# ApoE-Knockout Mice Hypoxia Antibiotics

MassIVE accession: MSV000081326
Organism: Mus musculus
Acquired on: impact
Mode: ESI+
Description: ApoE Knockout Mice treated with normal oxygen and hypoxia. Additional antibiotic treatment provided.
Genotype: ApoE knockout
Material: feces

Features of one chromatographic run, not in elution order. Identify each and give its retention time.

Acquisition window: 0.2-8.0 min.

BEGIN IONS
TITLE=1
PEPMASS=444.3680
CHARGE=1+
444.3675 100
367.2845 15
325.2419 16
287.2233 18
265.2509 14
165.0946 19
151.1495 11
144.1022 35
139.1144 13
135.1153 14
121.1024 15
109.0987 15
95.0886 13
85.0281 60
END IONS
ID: CAR 18:0;O, C25H49NO5, [M+H]+; acylcarnitine by its class-specific fragments. tR 3.0 min.
Peak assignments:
- 444.3675 precursor
- 367.2845 C22H39O4+ (loss of C3H11NO)
- 287.2233 C16H31O4+ (loss of C9H19NO)
- 144.1022 C7H14NO2+
- 85.0281 C4H5O2+

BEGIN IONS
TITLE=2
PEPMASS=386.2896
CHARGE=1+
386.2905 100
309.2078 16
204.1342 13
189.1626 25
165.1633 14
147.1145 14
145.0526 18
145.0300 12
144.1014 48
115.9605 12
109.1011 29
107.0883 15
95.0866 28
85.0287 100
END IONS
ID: Lipid: CAR 14:1;O (C21H39NO5, [M+H]+). tR 2.7 min.
Peak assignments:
- 386.2905 precursor
- 309.2078 C18H29O4+ (loss of C3H11NO)
- 165.1633 C12H21+
- 145.0526 C9H7NO+•
- 144.1014 C7H14NO2+
- 109.1011 C8H13+
- 85.0287 C4H5O2+

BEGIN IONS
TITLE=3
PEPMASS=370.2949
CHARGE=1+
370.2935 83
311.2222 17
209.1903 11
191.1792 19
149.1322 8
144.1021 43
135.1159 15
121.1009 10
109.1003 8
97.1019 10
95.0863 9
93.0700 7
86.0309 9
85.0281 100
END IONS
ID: Level 3: CAR 14:1 | C21H39NO4 | [M+H]+. Double-bond position and branching are not determined. tR 3.0 min.
Peak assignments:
- 370.2935 precursor
- 311.2222 C18H31O4+ (loss of C3H9N)
- 209.1903 C14H25O+ (loss of C7H15NO3)
- 191.1792 C14H23+ (loss of C7H17NO4)
- 149.1322 C11H17+
- 144.1021 C7H14NO2+
- 135.1159 C10H15+
- 121.1009 C9H13+
- 109.1003 C8H13+
- 97.1019 C7H13+
- 95.0863 C7H11+
- 93.0700 C7H9+
- 85.0281 C4H5O2+

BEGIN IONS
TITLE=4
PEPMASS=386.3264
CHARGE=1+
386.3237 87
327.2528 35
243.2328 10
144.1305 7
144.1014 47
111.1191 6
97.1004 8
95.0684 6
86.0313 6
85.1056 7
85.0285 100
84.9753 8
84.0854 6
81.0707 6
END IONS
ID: Level 3: CAR 15:0 | C22H43NO4 | [M+H]+. tR 3.6 min.
Peak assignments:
- 386.3237 precursor
- 327.2528 C19H35O4+ (loss of C3H9N)
- 243.2328 C15H31O2+ (loss of C7H13NO2)
- 144.1014 C7H14NO2+
- 97.1004 C7H13+
- 85.0285 C4H5O2+
- 81.0707 C6H9+

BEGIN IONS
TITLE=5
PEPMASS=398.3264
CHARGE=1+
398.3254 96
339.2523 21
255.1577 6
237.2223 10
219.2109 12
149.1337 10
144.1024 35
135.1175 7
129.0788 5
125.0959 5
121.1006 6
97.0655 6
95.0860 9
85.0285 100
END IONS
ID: Level 3: CAR 16:1 | C23H43NO4 | [M+H]+. Double-bond position and branching are not determined. tR 3.5 min.
Peak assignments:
- 398.3254 precursor
- 339.2523 C20H35O4+ (loss of C3H9N)
- 255.1577 C14H23O4+ (loss of C9H21N)
- 237.2223 C16H29O+ (loss of C7H15NO3)
- 219.2109 C16H27+ (loss of C7H17NO4)
- 144.1024 C7H14NO2+
- 135.1175 C10H15+
- 125.0959 C8H13O+
- 121.1006 C9H13+
- 97.0655 C6H9O+
- 95.0860 C7H11+
- 85.0285 C4H5O2+

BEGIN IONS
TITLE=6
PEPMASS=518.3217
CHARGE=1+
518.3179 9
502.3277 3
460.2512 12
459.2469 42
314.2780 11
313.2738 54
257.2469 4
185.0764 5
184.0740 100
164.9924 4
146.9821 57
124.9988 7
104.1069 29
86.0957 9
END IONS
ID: The ion is C24H50NNaO7P+. Likely class: Glycerophospholipids. (p = 1.00). tR 3.5 min.
Peak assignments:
- 518.3179 precursor
- 459.2469 C21H41NaO7P+ (loss of C3H9N)
- 313.2738 C19H37O3+
- 164.9924 C2H7NaO5P+
- 146.9821 C2H5NaO4P+
- 104.1069 C5H14NO+
- 86.0957 C5H12N+

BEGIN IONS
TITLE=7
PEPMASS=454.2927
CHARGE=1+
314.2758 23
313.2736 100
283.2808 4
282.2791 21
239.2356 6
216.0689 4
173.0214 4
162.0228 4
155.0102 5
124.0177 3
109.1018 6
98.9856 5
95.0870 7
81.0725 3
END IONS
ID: Level 3: LPE 16:0 | C21H44NO7P | [M+H]+. tR 3.6 min.
Peak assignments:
- 313.2736 C19H37O3+ (loss of C2H8NO4P)
- 282.2791 C18H36NO+ (loss of C3H9O6P)
- 239.2356 C16H31O+
- 173.0214 C3H10O6P+
- 155.0102 C3H8O5P+
- 109.1018 C8H13+

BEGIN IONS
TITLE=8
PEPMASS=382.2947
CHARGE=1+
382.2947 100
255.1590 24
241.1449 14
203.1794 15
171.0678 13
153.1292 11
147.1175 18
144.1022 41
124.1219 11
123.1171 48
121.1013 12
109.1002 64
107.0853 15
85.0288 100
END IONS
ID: The ion is C22H40NO4+. (p = 1.00). tR 2.9 min.
Peak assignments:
- 382.2947 precursor
- 255.1590 C14H23O4+ (loss of C8H17N)
- 241.1449 C13H21O4+ (loss of C9H19N)
- 203.1794 C15H23+ (loss of C7H17NO4)
- 147.1175 C11H15+
- 144.1022 C7H14NO2+
- 123.1171 C9H15+
- 121.1013 C9H13+
- 107.0853 C8H11+
- 85.0288 C4H5O2+

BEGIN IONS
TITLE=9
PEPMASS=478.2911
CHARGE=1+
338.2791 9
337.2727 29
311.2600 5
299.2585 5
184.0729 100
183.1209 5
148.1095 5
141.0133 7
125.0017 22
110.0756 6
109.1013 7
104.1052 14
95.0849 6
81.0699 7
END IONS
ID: The ion is C23H45NO7P+. Likely class: Glycerophospholipids. (p = 0.97). tR 3.3 min.
Peak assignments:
- 337.2727 C21H37O3+ (loss of C2H8NO4P)
- 311.2600 C19H35O3+ (loss of C4H10NO4P)
- 299.2585 C18H35O3+ (loss of C5H10NO4P)
- 184.0729 C5H15NO4P+
- 109.1013 C8H13+
- 95.0849 C7H11+
- 81.0699 C6H9+

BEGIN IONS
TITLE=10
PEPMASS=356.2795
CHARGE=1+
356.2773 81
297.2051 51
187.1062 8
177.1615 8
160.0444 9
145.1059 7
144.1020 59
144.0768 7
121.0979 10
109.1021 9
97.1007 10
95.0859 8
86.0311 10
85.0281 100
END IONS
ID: CAR 13:1, C20H37NO4, [M+H]+; acylcarnitine by its class-specific fragments. tR 2.8 min.
Peak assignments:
- 356.2773 precursor
- 297.2051 C17H29O4+ (loss of C3H9N)
- 144.1020 C7H14NO2+
- 109.1021 C8H13+
- 97.1007 C7H13+
- 95.0859 C7H11+
- 85.0281 C4H5O2+

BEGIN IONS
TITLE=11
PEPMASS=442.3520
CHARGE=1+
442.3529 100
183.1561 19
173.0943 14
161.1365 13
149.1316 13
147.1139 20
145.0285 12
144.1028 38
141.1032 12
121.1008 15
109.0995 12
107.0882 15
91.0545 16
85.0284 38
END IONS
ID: acylcarnitine; CAR 18:1;O; C25H47NO5; [M+H]+. tR 2.8 min.
Peak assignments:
- 442.3529 precursor
- 149.1316 C11H17+
- 145.0285 C9H5O2+
- 144.1028 C7H14NO2+
- 121.1008 C9H13+
- 91.0545 C7H7+
- 85.0284 C4H5O2+

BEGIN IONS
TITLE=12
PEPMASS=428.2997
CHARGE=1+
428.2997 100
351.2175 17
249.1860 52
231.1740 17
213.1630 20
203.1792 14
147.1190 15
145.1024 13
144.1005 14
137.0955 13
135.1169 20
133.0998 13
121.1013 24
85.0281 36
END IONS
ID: Lipid: CAR 16:2;O2 (C23H41NO6, [M+H]+). tR 2.5 min.
Peak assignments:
- 428.2997 precursor
- 351.2175 C20H31O5+ (loss of C3H11NO)
- 249.1860 C16H25O2+ (loss of C7H17NO4)
- 231.1740 C16H23O+ (loss of C7H19NO5)
- 213.1630 C16H21+
- 203.1792 C15H23+
- 137.0955 C9H13O+
- 135.1169 C10H15+
- 121.1013 C9H13+
- 85.0281 C4H5O2+

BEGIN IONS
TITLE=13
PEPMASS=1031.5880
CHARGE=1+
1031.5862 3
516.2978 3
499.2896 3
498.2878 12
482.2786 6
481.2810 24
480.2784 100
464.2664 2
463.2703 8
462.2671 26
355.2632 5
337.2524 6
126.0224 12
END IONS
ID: The ion is C52H91N2O14S2+. Likely class: Steroids and steroid derivatives. (p = 1.00). tR 2.1 min.
Peak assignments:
- 1031.5862 precursor
- 355.2632 C24H35O2+
- 126.0224 C2H8NO3S+
Structure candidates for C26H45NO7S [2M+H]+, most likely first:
- taurohyocholic acid, CC(CCC(=O)NCCS(=O)(=O)O)C1CCC2C3C(O)C(O)C4CC(O)CCC4(C)C3CCC12C 0.30
- none of these 0.70

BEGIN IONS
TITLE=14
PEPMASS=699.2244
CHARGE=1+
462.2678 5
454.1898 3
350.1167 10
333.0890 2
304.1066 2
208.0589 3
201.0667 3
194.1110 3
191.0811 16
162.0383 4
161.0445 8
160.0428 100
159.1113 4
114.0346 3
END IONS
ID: The ion is C32H39N6O8S2+. Likely class: Peptidomimetics. (p = 0.99). tR 2.1 min.
Peak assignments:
- 191.0811 C10H11N2O2+
- 160.0428 C6H10NO2S+
Structure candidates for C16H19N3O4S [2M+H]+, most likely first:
- Ampicillin, CC1(C)SC2C(NC(=O)C(N)c3ccccc3)C(=O)N2C1C(=O)O 0.30
- CC1(C)SC(C2NC(=O)C(c3ccccc3)NC2=O)NC1C(=O)O 0.07
- Penicillin T, CC1(C)SC2C(NC(=O)Cc3ccc(N)cc3)C(=O)N2C1C(=O)O 0.03
- none of these 0.60

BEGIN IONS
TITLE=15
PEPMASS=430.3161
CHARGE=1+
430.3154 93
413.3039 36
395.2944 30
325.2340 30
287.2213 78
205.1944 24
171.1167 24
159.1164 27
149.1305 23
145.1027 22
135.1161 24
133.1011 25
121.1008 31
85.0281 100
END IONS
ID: Level 3: CAR 16:1;O2 | C23H43NO6 | [M+H]+. The places of the oxygens and of any double bond are not determined. tR 2.6 min.
Peak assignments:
- 430.3154 precursor
- 287.2213 C16H31O4+ (loss of C7H13NO2)
- 205.1944 C15H25+
- 171.1167 C13H15+
- 159.1164 C12H15+
- 135.1161 C10H15+
- 133.1011 C10H13+
- 121.1008 C9H13+
- 85.0281 C4H5O2+

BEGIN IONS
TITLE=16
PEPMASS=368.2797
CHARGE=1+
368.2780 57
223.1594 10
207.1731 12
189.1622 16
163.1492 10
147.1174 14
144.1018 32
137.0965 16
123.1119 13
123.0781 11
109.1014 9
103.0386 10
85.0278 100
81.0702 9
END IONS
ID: Level 3: CAR 14:2 | C21H37NO4 | [M+H]+. tR 2.9 min.
Peak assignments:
- 368.2780 precursor
- 207.1731 C14H23O+ (loss of C7H15NO3)
- 163.1492 C12H19+
- 147.1174 C11H15+
- 144.1018 C7H14NO2+
- 137.0965 C9H13O+
- 109.1014 C8H13+
- 103.0386 C4H7O3+
- 85.0278 C4H5O2+
- 81.0702 C6H9+

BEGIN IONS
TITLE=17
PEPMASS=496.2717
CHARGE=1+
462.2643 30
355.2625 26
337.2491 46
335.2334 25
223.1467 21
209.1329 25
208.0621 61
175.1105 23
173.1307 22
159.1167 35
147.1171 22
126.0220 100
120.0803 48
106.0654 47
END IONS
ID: The ion is C26H42NO6S+. Likely class: Steroids and steroid derivatives. (p = 0.97). tR 2.2 min.
Peak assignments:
- 355.2625 C24H35O2+ (loss of C2H7NO4S)
- 209.1329 C16H17+
- 159.1167 C12H15+
- 147.1171 C11H15+
- 126.0220 C2H8NO3S+
- 120.0803 C8H10N+
- 106.0654 C7H8N+

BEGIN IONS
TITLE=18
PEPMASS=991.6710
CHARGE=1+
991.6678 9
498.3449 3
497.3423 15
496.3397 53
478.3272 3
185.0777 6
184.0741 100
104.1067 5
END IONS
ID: The ion is C48H101N2O14P2+. Likely class: Glycerophospholipids. (p = 0.98). tR 3.5 min.
Peak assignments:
- 991.6678 precursor
- 184.0741 C5H15NO4P+
- 104.1067 C5H14NO+

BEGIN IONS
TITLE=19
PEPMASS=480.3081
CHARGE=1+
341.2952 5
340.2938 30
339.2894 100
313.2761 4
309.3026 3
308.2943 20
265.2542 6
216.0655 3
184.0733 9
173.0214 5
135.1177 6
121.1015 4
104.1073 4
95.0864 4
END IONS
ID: The ion is C23H47NO7P+. Likely class: Glycerophospholipids. (p = 1.00). tR 3.7 min.
Peak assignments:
- 339.2894 C21H39O3+ (loss of C2H8NO4P)
- 308.2943 C20H38NO+ (loss of C3H9O6P)
- 265.2542 C18H33O+
- 184.0733 C5H15NO4P+
- 173.0214 C3H10O6P+
- 135.1177 C10H15+
- 121.1015 C9H13+
- 104.1073 C5H14NO+

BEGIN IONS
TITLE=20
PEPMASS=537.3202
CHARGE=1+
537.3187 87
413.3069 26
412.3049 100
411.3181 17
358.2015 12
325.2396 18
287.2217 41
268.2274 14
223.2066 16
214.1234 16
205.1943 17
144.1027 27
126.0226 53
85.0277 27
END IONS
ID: C25H49N2O8S+; most likely C25H48N2O8S as [M+H]+. No structure assigned. Likely class: Fatty Acyls. (p = 0.91). tR 2.3 min.
Peak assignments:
- 537.3187 precursor
- 412.3049 C23H42NO5+ (loss of C2H7NO3S)
- 325.2396 C22H31NO+•
- 287.2217 C16H31O4+
- 268.2274 C16H30NO2+
- 223.2066 C15H27O+
- 214.1234 C14H16NO+
- 205.1943 C15H25+
- 144.1027 C7H14NO2+
- 126.0226 C2H8NO3S+
- 85.0277 C4H5O2+
Structure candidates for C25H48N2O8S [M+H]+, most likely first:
- C[N+](C)(C)CC(CC(=O)[O-])OC(=O)CCCCCCCCCCCCCCC(=O)NCCS(=O)(=O)O (in silico) 0.22
- none of these 0.78

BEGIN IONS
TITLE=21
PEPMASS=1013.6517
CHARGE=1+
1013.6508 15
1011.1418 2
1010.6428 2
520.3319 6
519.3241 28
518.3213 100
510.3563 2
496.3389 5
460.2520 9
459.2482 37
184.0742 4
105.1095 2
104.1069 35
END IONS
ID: The ion is C48H100N2NaO14P2+. Likely class: Glycerophospholipids. (p = 0.99). tR 3.6 min.
Peak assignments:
- 1013.6508 precursor
- 104.1069 C5H14NO+

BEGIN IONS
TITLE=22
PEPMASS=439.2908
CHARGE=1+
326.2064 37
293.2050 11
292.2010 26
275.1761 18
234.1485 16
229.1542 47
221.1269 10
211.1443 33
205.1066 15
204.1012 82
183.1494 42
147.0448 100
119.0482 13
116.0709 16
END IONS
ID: C22H39N4O5+; most likely C22H38N4O5 as [M+H]+. No structure assigned. Likely class: Polypeptides. (p = 0.96). tR 2.0 min.
Peak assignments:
- 326.2064 C16H28N3O4+ (loss of C6H11NO)
- 292.2010 C16H26N3O2+ (loss of C6H13NO3)
- 275.1761 C16H23N2O2+ (loss of C6H16N2O3)
- 234.1485 C14H20NO2+
- 229.1542 C11H21N2O3+
- 211.1443 C11H19N2O2+
- 204.1012 C12H14NO2+
- 183.1494 C10H19N2O+
- 147.0448 C9H7O2+
- 116.0709 C5H10NO2+
Structure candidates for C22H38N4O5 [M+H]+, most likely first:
- CCC(C)C(N)C(=O)N1CCCC1C(=O)NC(CC(C)C)C(=O)N1CCCC1C(=O)O (in silico) 0.04
- CC(C)CC(N)C(=O)N1CCCC1C(=O)NC(CC(C)C)C(=O)N1CCCC1C(=O)O (in silico) 0.04
- CCC(C)C(N)C(=O)N1CCCC1C(=O)NC(C(=O)N1CCCC1C(=O)O)C(C)CC (in silico) 0.03
- none of these 0.89

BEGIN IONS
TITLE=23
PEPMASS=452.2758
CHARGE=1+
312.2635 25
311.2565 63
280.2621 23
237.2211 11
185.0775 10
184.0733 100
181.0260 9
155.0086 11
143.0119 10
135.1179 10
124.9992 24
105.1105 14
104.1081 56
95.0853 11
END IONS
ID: The ion is C21H43NO7P+. Likely class: Glycerophospholipids. (p = 0.96). tR 3.2 min.
Peak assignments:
- 311.2565 C19H35O3+ (loss of C2H8NO4P)
- 280.2621 C18H34NO+ (loss of C3H9O6P)
- 237.2211 C16H29O+
- 184.0733 C5H15NO4P+
- 181.0260 C5H10O5P+
- 124.9992 C2H6O4P+
- 95.0853 C7H11+

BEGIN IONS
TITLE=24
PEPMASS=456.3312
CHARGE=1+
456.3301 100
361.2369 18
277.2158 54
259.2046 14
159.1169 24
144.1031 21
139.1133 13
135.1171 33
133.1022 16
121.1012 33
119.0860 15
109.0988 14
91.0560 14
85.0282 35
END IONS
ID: Level 3: CAR 18:2;O2 | C25H45NO6 | [M+H]+. tR 2.8 min.
Peak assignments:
- 456.3301 precursor
- 361.2369 C22H33O4+ (loss of C3H13NO2)
- 277.2158 C18H29O2+ (loss of C7H17NO4)
- 159.1169 C12H15+
- 135.1171 C10H15+
- 133.1022 C10H13+
- 121.1012 C9H13+
- 119.0860 C9H11+
- 85.0282 C4H5O2+

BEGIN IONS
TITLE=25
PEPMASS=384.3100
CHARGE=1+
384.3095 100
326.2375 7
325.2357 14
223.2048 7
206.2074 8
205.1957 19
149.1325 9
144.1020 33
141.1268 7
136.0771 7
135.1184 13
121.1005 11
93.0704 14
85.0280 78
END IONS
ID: Level 3: CAR 15:1 | C22H41NO4 | [M+H]+. Double-bond position and branching are not determined. tR 3.3 min.
Peak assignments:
- 384.3095 precursor
- 325.2357 C19H33O4+ (loss of C3H9N)
- 223.2048 C15H27O+ (loss of C7H15NO3)
- 205.1957 C15H25+ (loss of C7H17NO4)
- 149.1325 C11H17+
- 144.1020 C7H14NO2+
- 141.1268 C9H17O+
- 121.1005 C9H13+
- 93.0704 C7H9+
- 85.0280 C4H5O2+

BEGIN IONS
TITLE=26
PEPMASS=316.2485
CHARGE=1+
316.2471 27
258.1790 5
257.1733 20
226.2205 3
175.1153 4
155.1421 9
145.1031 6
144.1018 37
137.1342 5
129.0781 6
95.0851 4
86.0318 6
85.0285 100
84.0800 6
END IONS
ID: CAR 10:0, C17H33NO4, [M+H]+; acylcarnitine by its class-specific fragments. tR 2.5 min.
Peak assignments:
- 316.2471 precursor
- 257.1733 C14H25O4+ (loss of C3H9N)
- 155.1421 C10H19O+ (loss of C7H15NO3)
- 144.1018 C7H14NO2+ (loss of C10H20O2)
- 85.0285 C4H5O2+
- 84.0800 C5H10N+

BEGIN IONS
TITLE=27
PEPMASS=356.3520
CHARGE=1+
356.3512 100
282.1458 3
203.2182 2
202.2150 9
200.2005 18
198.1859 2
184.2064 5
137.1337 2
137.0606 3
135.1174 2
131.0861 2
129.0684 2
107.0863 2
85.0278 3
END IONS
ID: The ion is C22H46NO2+. (p = 0.92). tR 2.4 min.
Peak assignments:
- 356.3512 precursor
- 200.2005 C12H26NO+ (loss of C10H20O)
- 198.1859 C12H24NO+ (loss of C10H22O)
- 184.2064 C12H26N+ (loss of C10H20O2)
- 135.1174 C10H15+
- 107.0863 C8H11+
- 85.0278 C4H5O2+

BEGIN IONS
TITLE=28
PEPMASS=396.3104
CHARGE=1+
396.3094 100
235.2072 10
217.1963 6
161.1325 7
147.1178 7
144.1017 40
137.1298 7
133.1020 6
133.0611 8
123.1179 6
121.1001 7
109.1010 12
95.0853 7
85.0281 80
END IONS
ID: C23H42NO4+; most likely C23H42NO4 as [M]+. No structure assigned. Likely class: Fatty Acyls. (p = 0.91). tR 3.2 min.
Peak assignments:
- 396.3094 precursor
- 217.1963 C16H25+ (loss of C7H17NO4)
- 161.1325 C12H17+
- 147.1178 C11H15+
- 144.1017 C7H14NO2+
- 133.1020 C10H13+
- 123.1179 C9H15+
- 109.1010 C8H13+
- 95.0853 C7H11+
- 85.0281 C4H5O2+
